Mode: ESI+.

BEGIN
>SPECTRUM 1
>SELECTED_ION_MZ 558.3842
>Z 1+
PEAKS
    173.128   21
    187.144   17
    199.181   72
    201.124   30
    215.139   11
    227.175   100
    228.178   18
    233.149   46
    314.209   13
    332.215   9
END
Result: C27H52N5O7+; most likely C27H51N5O7 as [M+H]+. No structure assigned. tR 294 s.

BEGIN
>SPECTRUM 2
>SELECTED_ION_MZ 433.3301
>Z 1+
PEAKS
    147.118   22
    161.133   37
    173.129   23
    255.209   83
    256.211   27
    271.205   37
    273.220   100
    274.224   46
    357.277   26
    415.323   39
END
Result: C27H45O4+; most likely C27H44O4 as [M+H]+. No structure assigned. tR 593 s.

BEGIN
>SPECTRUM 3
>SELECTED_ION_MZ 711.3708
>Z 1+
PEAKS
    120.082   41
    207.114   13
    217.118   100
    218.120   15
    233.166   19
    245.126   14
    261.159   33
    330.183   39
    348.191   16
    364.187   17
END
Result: C36H51N6O9+; most likely C36H50N6O9 as [M+H]+. No structure assigned. Class: Polypeptides. tR 293 s.

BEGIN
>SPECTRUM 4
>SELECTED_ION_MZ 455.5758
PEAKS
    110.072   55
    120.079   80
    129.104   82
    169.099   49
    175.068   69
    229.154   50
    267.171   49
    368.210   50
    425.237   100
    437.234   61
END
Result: Not annotated. tR 229 s.

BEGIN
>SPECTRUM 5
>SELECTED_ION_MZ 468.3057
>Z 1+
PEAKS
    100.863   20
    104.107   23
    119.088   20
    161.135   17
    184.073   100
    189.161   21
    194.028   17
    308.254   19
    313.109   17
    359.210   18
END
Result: [M+H]+ of LPC 14:0, C22H46NO7P (rule-based lipid annotation). The spectrum gives chain length, not branching or attachment site. tR 496 s.

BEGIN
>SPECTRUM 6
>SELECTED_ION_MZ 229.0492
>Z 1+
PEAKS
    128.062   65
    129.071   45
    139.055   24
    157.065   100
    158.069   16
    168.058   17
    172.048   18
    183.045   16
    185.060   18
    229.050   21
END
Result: The ion is C13H9O4+. tR 304 s.
Structure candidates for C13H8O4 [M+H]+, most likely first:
0.26 Urolithin, O=c1oc2cc(O)ccc2c2ccc(O)cc12
0.04 9-oxo-3aH-cyclopenta[b]chromene-7-carboxylic acid, O=C(O)c1ccc2c(c1)C(=O)C1=CC=CC1O2
0.70 none of these

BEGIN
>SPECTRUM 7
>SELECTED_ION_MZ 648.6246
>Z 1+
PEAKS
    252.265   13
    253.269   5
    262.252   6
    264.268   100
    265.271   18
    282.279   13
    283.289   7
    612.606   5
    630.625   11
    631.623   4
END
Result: ceramide; Cer 18:1;O2/24:1; C42H81NO3; [M+H]+. tR 785 s.

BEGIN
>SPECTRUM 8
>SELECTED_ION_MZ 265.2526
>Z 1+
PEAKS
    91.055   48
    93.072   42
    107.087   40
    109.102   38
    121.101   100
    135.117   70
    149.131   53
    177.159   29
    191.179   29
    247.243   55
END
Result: The ion is C18H33O+. tR 619 s.

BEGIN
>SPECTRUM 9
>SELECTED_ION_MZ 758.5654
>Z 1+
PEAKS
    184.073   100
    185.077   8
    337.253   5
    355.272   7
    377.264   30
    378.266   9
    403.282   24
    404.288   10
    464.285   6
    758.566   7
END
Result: Fragments are those of a phosphatidylcholine. Mass fits PC 34:2, C42H80NO8P, as [M+H]+. tR 732 s.

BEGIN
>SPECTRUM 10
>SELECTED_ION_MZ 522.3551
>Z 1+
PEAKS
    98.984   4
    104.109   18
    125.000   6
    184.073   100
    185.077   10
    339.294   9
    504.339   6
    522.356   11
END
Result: Tentative: LPC 18:1 (C26H52NO7P, [M+H]+). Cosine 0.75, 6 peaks. tR 565 s.

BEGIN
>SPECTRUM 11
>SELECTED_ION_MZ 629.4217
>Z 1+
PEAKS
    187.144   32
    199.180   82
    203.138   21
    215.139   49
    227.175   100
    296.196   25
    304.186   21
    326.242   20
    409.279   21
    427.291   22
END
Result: C30H57N6O8+; most likely C30H56N6O8 as [M+H]+. No structure assigned. tR 279 s.

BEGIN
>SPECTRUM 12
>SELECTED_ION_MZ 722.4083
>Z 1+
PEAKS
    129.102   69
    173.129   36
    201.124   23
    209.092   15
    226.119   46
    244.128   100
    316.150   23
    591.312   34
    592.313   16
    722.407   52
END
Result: C34H56N7O10+; most likely C34H55N7O10 as [M+H]+. No structure assigned. tR 252 s.

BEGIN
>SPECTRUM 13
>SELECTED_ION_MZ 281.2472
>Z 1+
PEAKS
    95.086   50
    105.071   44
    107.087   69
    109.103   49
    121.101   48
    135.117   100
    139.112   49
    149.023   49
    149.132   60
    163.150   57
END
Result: Best ion formula, uncertain: C18H33O2+. tR 641 s.

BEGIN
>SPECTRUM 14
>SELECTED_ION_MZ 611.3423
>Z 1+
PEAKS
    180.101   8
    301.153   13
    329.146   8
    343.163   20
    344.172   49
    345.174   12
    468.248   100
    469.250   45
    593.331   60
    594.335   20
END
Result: C33H47N4O7+; most likely C33H46N4O7 as [M+H]+. No structure assigned. tR 307 s.
Structure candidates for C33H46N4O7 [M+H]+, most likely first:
0.06 CCC1C(C=C2NC(Cc3[nH]c(CC4NC(=O)C(C(C)O)=C4C)c(C)c3CCC(=O)O)=C(CCC(=O)O)C2C)NC(=O)C1C
0.06 CC=C1C(O)NC(Cc2[nH]c(C=c3[nH]c(=C(O)C4NC(=O)C(C)C4CC)c(C)c3CCC(=O)O)c(CCC(=O)O)c2C)C1C
0.88 none of these

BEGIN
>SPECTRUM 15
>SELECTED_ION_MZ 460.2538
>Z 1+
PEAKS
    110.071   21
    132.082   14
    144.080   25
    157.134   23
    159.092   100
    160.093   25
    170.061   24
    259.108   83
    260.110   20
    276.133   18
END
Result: C23H34N5O5+; most likely C23H33N5O5 as [M+H]+. No structure assigned. Class: Polypeptides. tR 264 s.
Structure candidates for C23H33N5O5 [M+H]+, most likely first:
0.05 CCC(C)C(NC(=O)C(C)N)C(=O)NC(Cc1c[nH]c2ccccc12)C(=O)NC(C)C(=O)O (in silico)
0.05 CC(C)CC(NC(=O)C(C)N)C(=O)NC(Cc1c[nH]c2ccccc12)C(=O)NC(C)C(=O)O (in silico)
0.90 none of these

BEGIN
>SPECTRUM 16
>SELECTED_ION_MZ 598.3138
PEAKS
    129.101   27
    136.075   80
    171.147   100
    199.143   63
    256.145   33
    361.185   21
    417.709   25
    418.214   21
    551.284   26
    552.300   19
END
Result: Unknown. tR 288 s.

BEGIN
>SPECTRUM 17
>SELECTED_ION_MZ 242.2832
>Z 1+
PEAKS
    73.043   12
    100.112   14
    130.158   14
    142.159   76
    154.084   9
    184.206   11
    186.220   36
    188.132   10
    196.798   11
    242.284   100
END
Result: The ion is C16H36N+. tR 967 s.

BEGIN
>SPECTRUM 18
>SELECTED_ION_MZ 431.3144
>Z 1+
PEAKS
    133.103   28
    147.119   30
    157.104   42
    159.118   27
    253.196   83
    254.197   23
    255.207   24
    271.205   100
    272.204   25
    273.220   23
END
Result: The ion is C27H43O4+. tR 567 s.

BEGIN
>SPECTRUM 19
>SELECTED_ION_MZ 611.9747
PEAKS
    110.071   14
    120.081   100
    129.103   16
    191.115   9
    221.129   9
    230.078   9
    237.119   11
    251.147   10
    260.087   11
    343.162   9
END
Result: No annotation. tR 294 s.

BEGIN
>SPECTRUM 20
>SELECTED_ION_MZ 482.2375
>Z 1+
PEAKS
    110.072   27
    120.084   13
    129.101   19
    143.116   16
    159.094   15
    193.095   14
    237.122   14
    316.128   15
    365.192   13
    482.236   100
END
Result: C23H33N5NaO5+; most likely C23H33N5O5 as [M+Na]+. No structure assigned. Class: Polypeptides. Another ion of the same compound would help confirm this. tR 265 s.

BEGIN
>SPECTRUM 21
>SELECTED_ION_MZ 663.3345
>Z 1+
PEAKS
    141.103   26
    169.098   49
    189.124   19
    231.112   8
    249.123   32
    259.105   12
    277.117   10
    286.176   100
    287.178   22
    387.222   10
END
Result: C31H47N6O10+; most likely C31H46N6O10 as [M+H]+. No structure assigned. Class: Polypeptides. tR 231 s.
Structure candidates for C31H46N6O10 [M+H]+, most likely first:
0.19 CC(NC(=O)C1CCCN1C(=O)C(NC(=O)C(Cc1ccccc1)NC(=O)C(N)CCC(=O)O)C(C)O)C(=O)NC(C(=O)O)C(C)C (in silico)
0.81 none of these

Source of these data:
Species: Homo sapiens
Mass spectrometer: maXis
Study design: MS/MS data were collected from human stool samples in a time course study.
Method: maXis instrument, MS/MS
Material: stool
Data set: Human Stool Study from Human Stool
